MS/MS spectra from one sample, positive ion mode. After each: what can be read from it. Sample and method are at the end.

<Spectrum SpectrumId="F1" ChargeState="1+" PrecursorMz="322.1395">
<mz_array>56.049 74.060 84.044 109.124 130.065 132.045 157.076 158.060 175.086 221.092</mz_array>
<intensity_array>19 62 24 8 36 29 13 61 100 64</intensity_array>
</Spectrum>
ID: C15H20N3O5+; most likely C15H19N3O5 as [M+H]+. No structure assigned. Likely class: Carboxylic acids and derivatives. Estimated probability 0.98. Retention time: 8.2 min. Collision energy 50.
Possible structures for C15H19N3O5 [M+H]+ (probability): CC(O)C(N)C(=O)NC(CC1C(=O)Nc2ccccc21)C(=O)O (in silico) (0.11); CC(O)C(NC(=O)C(N)CC1C(=O)Nc2ccccc21)C(=O)O (in silico) (0.08); something else (0.81)
Annotated peaks: 221.092: C11H13N2O3+; 175.086: C10H11N2O+; 158.060: C10H8NO+; 157.076: C10H9N2+; 132.045: C8H6NO+; 130.065: C9H8N+; 84.044: C4H6NO+; 74.060: C3H8NO+; 56.049: C3H6N+

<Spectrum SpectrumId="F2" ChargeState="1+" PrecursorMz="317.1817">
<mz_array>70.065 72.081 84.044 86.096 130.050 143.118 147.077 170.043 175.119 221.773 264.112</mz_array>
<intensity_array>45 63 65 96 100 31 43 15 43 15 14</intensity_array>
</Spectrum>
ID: C13H25N4O5+; most likely C13H24N4O5 as [M+H]+. No structure assigned. Estimated probability 0.94. Retention time: 8.6 min. Collision energy 50.
Possible structures for C13H24N4O5 [M+H]+ (probability): Gly-Leu-Gln, CC(C)CC(NC(=O)CN)C(=O)NC(CCC(N)=O)C(=O)O (0.16); Gly-Ile-Gln, CCC(C)C(NC(=O)CN)C(=O)NC(CCC(N)=O)C(=O)O (0.12); something else (0.72)
Annotated peaks: 175.119: C6H15N4O2+; 170.043: C5H6N4O3+•; 147.077: C5H11N2O3+; 143.118: C7H15N2O+; 130.050: C5H8NO3+; 86.096: C5H12N+; 84.044: C4H6NO+; 72.081: C4H10N+; 70.065: C4H8N+

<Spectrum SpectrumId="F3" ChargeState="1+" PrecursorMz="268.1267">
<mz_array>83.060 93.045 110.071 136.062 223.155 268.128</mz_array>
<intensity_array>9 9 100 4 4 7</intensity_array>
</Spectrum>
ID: C10H19N3NaO4+; most likely C10H19N3O4 as [M+Na]+. No structure assigned. Another ion of the same compound would help confirm this. Estimated probability 0.92. Retention time: 8.8 min. Collision energy 50.
Annotated peaks: 268.128: C10H19N3NaO4+ (precursor); 110.071: C5H8N3+; 93.045: C5H5N2+; 83.060: C4H7N2+

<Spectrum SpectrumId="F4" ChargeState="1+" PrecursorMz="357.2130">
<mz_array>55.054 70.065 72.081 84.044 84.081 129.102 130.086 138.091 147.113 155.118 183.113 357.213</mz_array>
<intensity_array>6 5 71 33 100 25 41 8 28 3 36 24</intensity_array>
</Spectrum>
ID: Level 3: related to the [M+H]+ ion of PyroGlu-Pro-Lys, NCCCCC(NC(=O)C1CCCN1C(=O)C1CCC(=O)N1)C(=O)O, with +H2 (+2.0157 Da). Ion C16H29N4O5+, neutral C16H28N4O5. Reads as two more hydrogens (a reduced form). The scaffold is a hypothesis. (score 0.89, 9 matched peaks). Retention time: 8.5 min. Collision energy 50.
Annotated peaks: 357.213: C16H29N4O5+ (precursor); 183.113: C9H15N2O2+; 147.113: C6H15N2O2+; 130.086: C6H12NO2+; 129.102: C6H13N2O+; 84.081: C5H10N+; 84.044: C4H6NO+; 72.081: C4H10N+; 70.065: C4H8N+

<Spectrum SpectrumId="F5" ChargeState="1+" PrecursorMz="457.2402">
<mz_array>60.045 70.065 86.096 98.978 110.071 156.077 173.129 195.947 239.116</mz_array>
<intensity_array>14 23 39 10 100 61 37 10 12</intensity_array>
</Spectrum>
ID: Composition C19H33N6O7+; not identified further. Likely class: Polypeptides. Estimated probability 1.00. Retention time: 8.7 min. Collision energy 50.
Annotated peaks: 173.129: C8H17N2O2+; 156.077: C6H10N3O2+; 110.071: C5H8N3+; 86.096: C5H12N+; 70.065: C4H8N+; 60.045: C2H6NO+

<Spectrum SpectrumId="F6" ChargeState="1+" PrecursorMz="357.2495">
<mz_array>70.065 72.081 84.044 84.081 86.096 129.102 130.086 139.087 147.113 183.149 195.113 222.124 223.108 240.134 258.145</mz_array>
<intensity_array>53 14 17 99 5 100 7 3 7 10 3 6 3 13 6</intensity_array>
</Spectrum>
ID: C17H33N4O4+; most likely C17H32N4O4 as [M+H]+. No structure assigned. Estimated probability 0.99. Retention time: 8.8 min. Collision energy 50.
Annotated peaks: 258.145: C11H20N3O4+ (loss of C6H13N); 240.134: C11H18N3O3+; 183.149: C10H19N2O+; 147.113: C6H15N2O2+; 130.086: C6H12NO2+; 129.102: C6H13N2O+; 86.096: C5H12N+; 84.081: C5H10N+; 84.044: C4H6NO+; 72.081: C4H10N+; 70.065: C4H8N+

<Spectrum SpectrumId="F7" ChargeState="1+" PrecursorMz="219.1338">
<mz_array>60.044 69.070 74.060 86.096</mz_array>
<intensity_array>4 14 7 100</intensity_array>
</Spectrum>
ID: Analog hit: gamma-Glutamyl-2-aminobutyric acid | CCC(NC(=O)CCC(N)C(=O)O)C(=O)O | [M+H]+ | delta -13.9793 | +H2 -O. Ion C9H19N2O4+, neutral C9H18N2O4. Suggests a carbonyl reduced to CH2. Treat the relationship as a lead only. Retention time: 8.6 min. Collision energy 50.
Annotated peaks: 86.096: C5H12N+; 74.060: C3H8NO+; 69.070: C5H9+; 60.044: C2H6NO+

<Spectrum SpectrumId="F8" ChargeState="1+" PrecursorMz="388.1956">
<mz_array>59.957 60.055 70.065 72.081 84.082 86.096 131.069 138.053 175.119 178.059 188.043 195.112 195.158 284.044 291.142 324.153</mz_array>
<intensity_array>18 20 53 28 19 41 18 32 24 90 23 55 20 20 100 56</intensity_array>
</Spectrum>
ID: C17H27N5NaO4+; most likely C17H27N5O4 as [M+Na]+. No structure assigned. Estimated probability 0.93. Retention time: 8.8 min. Collision energy 50.
Possible structures for C17H27N5O4 [M+Na]+ (probability): CCC(C)C(N)C(=O)NC(Cc1cnc[nH]1)C(=O)N1CCCC1C(=O)O (0.16); CC(C)CC(N)C(=O)NC(Cc1cnc[nH]1)C(=O)N1CCCC1C(=O)O (0.06); something else (0.78)
Annotated peaks: 291.142: C12H20N4NaO3+ (loss of C5H7NO); 195.158: C8H20N4Na+; 195.112: C10H15N2O2+; 188.043: C7H7N3NaO2+; 178.059: C6H9N3NaO2+; 175.119: C6H15N4O2+; 138.053: C5H9NNaO2+; 86.096: C5H12N+; 84.082: C5H10N+; 72.081: C4H10N+; 70.065: C4H8N+

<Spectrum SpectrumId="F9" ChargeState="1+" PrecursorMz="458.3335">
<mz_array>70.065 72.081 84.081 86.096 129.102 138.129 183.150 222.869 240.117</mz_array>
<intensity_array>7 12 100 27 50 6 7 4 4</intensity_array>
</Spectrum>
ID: Composition C22H44N5O5+; not identified further. Likely class: Polypeptides. Estimated probability 1.00. Retention time: 8.6 min. Collision energy 50.
Annotated peaks: 183.150: C10H19N2O+; 138.129: C9H16N+; 129.102: C6H13N2O+; 86.096: C5H12N+; 84.081: C5H10N+; 72.081: C4H10N+; 70.065: C4H8N+

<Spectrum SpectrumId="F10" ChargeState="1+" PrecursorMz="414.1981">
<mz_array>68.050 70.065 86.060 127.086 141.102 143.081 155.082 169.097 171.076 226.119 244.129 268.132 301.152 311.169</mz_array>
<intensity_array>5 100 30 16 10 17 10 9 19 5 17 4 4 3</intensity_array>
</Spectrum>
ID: C17H28N5O7+; most likely C17H27N5O7 as [M+H]+. No structure assigned. Likely class: Polypeptides. Estimated probability 0.97. Retention time: 8.7 min. Collision energy 50.
Annotated peaks: 244.129: C10H18N3O4+; 226.119: C10H16N3O3+; 171.076: C7H11N2O3+; 169.097: C8H13N2O2+; 155.082: C7H11N2O2+; 143.081: C6H11N2O2+; 141.102: C7H13N2O+; 127.086: C6H11N2O+; 86.060: C4H8NO+; 70.065: C4H8N+; 68.050: C4H6N+

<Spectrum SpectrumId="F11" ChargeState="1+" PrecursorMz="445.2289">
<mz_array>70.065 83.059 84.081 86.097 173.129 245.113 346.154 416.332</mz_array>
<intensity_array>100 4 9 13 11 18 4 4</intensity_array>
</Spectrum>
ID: C19H33N4O8+; most likely C19H32N4O8 as [M+H]+. No structure assigned. Likely class: Polypeptides. Estimated probability 0.99. Retention time: 8.8 min. Collision energy 50.
Annotated peaks: 245.113: C10H17N2O5+; 173.129: C8H17N2O2+; 86.097: C5H12N+; 84.081: C5H10N+; 70.065: C4H8N+

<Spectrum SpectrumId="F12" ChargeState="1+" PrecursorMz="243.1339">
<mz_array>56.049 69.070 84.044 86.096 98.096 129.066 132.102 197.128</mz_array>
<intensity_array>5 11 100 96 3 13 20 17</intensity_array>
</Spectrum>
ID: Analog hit: Pyroglutamylvaline | CC(C)C(NC(=O)C1CCC(=O)N1)C(=O)O | [M+H]+ | delta +14.0157 | +CH2. Formula C11H18N2O4, [M+H]+. Probably one more CH2 (methylated form or homolog); the site is not known. The formula is firmer than the structure. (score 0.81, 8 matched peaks). Retention time: 8.6 min. Collision energy 50.
Annotated peaks: 197.128: C10H17N2O2+ (loss of CH2O2); 132.102: C6H14NO2+; 129.066: C5H9N2O2+; 86.096: C5H12N+; 84.044: C4H6NO+; 69.070: C5H9+; 56.049: C3H6N+

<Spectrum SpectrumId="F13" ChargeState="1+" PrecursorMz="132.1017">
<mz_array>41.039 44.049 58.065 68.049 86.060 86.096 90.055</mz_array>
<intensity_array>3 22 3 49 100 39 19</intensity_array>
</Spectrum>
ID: Composition C6H14NO2+; not identified further. Likely class: Carboxylic acids and derivatives. Possibly formed in the source. Estimated probability 1.00. Retention time: 8.8 min. Collision energy 50.
Annotated peaks: 90.055: C3H8NO2+ (loss of C3H6); 86.096: C5H12N+ (loss of CH2O2); 86.060: C4H8NO+ (loss of C2H6O); 68.049: C4H6N+ (loss of C2H8O2); 44.049: C2H6N+ (loss of C4H8O2)

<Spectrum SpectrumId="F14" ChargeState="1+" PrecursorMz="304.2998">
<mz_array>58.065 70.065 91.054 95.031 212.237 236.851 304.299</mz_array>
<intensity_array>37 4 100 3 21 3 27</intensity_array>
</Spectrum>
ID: Composition C21H38N+; not identified further. Likely class: Benzene and substituted derivatives. Estimated probability 1.00. Retention time: 8.7 min. Collision energy 50.
Annotated peaks: 304.299: C21H38N+ (precursor); 212.237: C14H30N+ (loss of C7H8); 91.054: C7H7+; 58.065: C3H8N+

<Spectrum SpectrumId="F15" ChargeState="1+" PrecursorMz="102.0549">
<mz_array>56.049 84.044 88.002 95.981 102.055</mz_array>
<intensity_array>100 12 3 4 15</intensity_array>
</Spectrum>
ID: Composition C4H8NO2+; not identified further. Possibly formed in the source. Estimated probability 1.00. Retention time: 8.2 min. Collision energy 50.
Annotated peaks: 102.055: C4H8NO2+ (precursor); 84.044: C4H6NO+ (loss of H2O); 56.049: C3H6N+ (loss of CH2O2)

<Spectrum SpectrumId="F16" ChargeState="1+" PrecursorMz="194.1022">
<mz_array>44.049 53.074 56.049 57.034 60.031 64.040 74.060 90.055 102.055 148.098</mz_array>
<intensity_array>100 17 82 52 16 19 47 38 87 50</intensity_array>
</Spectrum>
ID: C7H16NO5+; most likely C7H15NO5 as [M+H]+. No structure assigned. Likely class: Carboxylic acids and derivatives. Estimated probability 0.94. Retention time: 8.5 min. Collision energy 50.
Possible structures for C7H15NO5 [M+H]+ (probability): CC(NCC(O)C(O)CO)C(=O)O (0.32); CC(NC(CO)(CO)CO)C(=O)O (0.16); CC(O)C(=O)NC(CO)(CO)CO (0.04); something else (0.48)
Annotated peaks: 148.098: C6H14NO3+ (loss of CH2O2); 102.055: C4H8NO2+ (loss of C3H8O3); 90.055: C3H8NO2+; 74.060: C3H8NO+; 57.034: C3H5O+; 56.049: C3H6N+; 44.049: C2H6N+

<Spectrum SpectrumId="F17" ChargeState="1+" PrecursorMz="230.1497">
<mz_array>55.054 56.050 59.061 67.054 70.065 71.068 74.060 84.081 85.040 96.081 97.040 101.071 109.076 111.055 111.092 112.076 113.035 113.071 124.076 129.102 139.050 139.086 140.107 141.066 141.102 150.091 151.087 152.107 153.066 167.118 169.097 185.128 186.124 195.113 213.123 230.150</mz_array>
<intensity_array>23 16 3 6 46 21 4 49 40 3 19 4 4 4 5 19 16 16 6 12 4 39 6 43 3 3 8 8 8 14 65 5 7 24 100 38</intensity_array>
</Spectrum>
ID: C10H20N3O3+; most likely C10H19N3O3 as [M+H]+. No structure assigned. Estimated probability 0.83. Retention time: 8.4 min. Collision energy 50.
Possible structures for C10H19N3O3 [M+H]+ (probability): CC(O)C1NC(=O)C(CCCCN)NC1=O (in silico) (0.13); something else (0.87)
Annotated peaks: 230.150: C10H20N3O3+ (precursor); 213.123: C10H17N2O3+ (loss of NH3); 195.113: C10H15N2O2+ (loss of H2O + NH3); 186.124: C8H16N3O2+ (loss of C2H4O); 185.128: C9H17N2O2+ (loss of CH3NO); 169.097: C8H13N2O2+ (loss of C2H7NO); 167.118: C9H15N2O+ (loss of CH5NO2); 153.066: C7H9N2O2+ (loss of C3H11NO); 152.107: C9H14NO+ (loss of CH6N2O2); 151.087: C8H11N2O+ (loss of C2H9NO2); 141.066: C6H9N2O2+ (loss of C4H11NO); 140.107: C8H14NO+ (loss of C2H6N2O2); 139.086: C7H11N2O+ (loss of C3H9NO2); 129.102: C6H13N2O+; 124.076: C7H10NO+; 113.071: C5H9N2O+; 113.035: C4H5N2O2+; 112.076: C6H10NO+; 111.092: C6H11N2+; 109.076: C6H9N2+; 101.071: C4H9N2O+; 97.040: C4H5N2O+; 85.040: C3H5N2O+; 84.081: C5H10N+; 70.065: C4H8N+; 67.054: C5H7+; 56.050: C3H6N+; 55.054: C4H7+

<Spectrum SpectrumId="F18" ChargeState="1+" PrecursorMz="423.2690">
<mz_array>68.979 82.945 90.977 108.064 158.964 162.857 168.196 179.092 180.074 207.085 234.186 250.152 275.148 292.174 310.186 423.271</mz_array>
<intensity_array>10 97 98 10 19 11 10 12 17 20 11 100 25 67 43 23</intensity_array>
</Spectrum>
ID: C18H36N6NaO4+; most likely C18H36N6O4 as [M+Na]+. No structure assigned. Likely class: Polypeptides. Estimated probability 0.93. Retention time: 8.4 min. Collision energy 50.
Annotated peaks: 423.271: C18H36N6NaO4+ (precursor); 292.174: C12H23N5NaO2+; 275.148: C12H20N4NaO2+; 250.152: C11H21N3NaO2+; 207.085: C7H12N4NaO2+; 180.074: C6H11N3NaO2+

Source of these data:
Organism: Escherichia coli
Acquired on: Thermo Orbitrap Exploris 240
Sample: dose: 4x MIC; time: 4 h; strain: clinical isolate; material: culture supernatant
Dataset: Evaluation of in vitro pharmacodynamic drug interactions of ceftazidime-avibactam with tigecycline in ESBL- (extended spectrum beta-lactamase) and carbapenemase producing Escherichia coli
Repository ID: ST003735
